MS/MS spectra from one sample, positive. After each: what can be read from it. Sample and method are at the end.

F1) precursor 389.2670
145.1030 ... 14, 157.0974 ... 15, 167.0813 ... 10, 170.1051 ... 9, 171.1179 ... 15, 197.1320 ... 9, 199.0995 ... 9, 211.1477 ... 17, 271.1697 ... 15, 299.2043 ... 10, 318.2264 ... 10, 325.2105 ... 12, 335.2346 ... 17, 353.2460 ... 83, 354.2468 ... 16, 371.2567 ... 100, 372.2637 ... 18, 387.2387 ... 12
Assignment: The ion is C24H37O4+. Likely class: Steroids and steroid derivatives. Confidence 0.97. It comes off at 217 s.
Peak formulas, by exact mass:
- 197.1320: C15H17+
- 211.1477: C16H19+
- 271.1697: C18H23O2+
- 335.2346: C24H31O+ loss of 3 H2O
- 353.2460: C24H33O2+ loss of 2 H2O
- 371.2567: C24H35O3+ loss of H2O

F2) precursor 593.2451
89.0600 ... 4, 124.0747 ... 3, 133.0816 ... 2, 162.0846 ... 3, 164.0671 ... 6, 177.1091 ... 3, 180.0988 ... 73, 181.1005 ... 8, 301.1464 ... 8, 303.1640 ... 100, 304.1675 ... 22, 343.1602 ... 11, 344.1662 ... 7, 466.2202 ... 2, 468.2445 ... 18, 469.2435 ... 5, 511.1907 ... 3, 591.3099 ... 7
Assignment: Formula only (level 4): C33H34F2N2O6, [M+H]+. It comes off at 282 s.
Peak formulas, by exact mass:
- 469.2435: C31H31F2N2+

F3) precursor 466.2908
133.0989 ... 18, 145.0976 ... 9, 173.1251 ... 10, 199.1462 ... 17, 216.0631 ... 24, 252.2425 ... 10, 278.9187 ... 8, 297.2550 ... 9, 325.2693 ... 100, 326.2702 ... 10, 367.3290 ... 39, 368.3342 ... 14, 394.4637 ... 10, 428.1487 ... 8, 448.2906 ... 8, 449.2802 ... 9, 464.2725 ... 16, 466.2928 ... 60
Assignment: LPE 17:1, C22H44NO7P, [M+H]+; lysophosphatidylethanolamine by its class-specific fragments. The chain is known only by its carbons and double bonds. It comes off at 348 s.
Peak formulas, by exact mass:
- 199.1462: C15H19+
- 216.0631: C5H15NO6P+
- 466.2928: precursor

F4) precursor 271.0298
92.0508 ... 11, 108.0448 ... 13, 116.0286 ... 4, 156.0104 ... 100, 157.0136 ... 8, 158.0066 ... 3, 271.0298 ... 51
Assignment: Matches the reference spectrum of sulfamethizole. Formula C9H10N4O2S2, ion [M+H]+, structure Cc1nnc(NS(=O)(=O)c2ccc(N)cc2)s1. It comes off at 132 s.
Peak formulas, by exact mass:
- 108.0448: C6H6NO+
- 156.0104: C6H6NO2S+ (piece *S(=O)(=O)c1ccc(N)cc1)
- 271.0298: precursor

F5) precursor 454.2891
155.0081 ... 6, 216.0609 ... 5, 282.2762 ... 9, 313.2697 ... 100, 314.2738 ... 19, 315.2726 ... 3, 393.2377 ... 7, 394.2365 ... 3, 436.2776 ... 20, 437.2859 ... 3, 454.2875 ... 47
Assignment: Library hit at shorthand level: LPE 16:0 | C21H44NO7P | [M+H]+. It comes off at 354 s.
Peak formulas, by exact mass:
- 216.0609: C5H15NO6P+
- 282.2762: C18H36NO+
- 393.2377: C19H38O6P+ loss of C2H7NO
- 436.2776: C21H43NO6P+ loss of H2O
- 454.2875: precursor

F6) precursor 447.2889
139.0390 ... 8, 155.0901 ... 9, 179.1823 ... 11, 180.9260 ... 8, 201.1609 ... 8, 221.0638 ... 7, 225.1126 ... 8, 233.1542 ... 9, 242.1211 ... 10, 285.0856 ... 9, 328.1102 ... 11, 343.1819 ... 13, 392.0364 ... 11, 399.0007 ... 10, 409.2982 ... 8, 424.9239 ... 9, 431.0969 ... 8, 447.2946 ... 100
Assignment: Unassigned. It comes off at 236 s.

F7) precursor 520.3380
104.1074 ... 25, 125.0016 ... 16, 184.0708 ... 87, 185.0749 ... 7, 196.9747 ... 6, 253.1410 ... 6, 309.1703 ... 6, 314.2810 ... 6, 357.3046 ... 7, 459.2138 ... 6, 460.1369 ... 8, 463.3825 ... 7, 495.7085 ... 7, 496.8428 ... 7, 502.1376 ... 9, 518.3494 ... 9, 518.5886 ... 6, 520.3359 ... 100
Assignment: [M+H]+ of LPC 18:2, C26H50NO7P (rule-based lipid annotation). It comes off at 351 s.
Peak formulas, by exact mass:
- 104.1074: C5H14NO+
- 253.1410: C14H21O4+
- 520.3359: precursor

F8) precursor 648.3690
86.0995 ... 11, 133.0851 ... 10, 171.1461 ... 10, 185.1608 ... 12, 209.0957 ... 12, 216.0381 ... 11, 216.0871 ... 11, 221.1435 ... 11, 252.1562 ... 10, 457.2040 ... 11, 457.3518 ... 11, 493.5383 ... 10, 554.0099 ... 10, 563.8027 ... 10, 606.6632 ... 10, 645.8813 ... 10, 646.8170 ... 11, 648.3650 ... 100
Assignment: Unknown. It comes off at 212 s.

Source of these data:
Source: Homo sapiens
Mass spectrometer: impact
Sample: clinical group: healthy; extract: ethanol-water (9:1); method: C18 reverse phase, ESI positive, Maxis Impact HD; time: day 18; material: feces
Data set: Malawi Legume Study
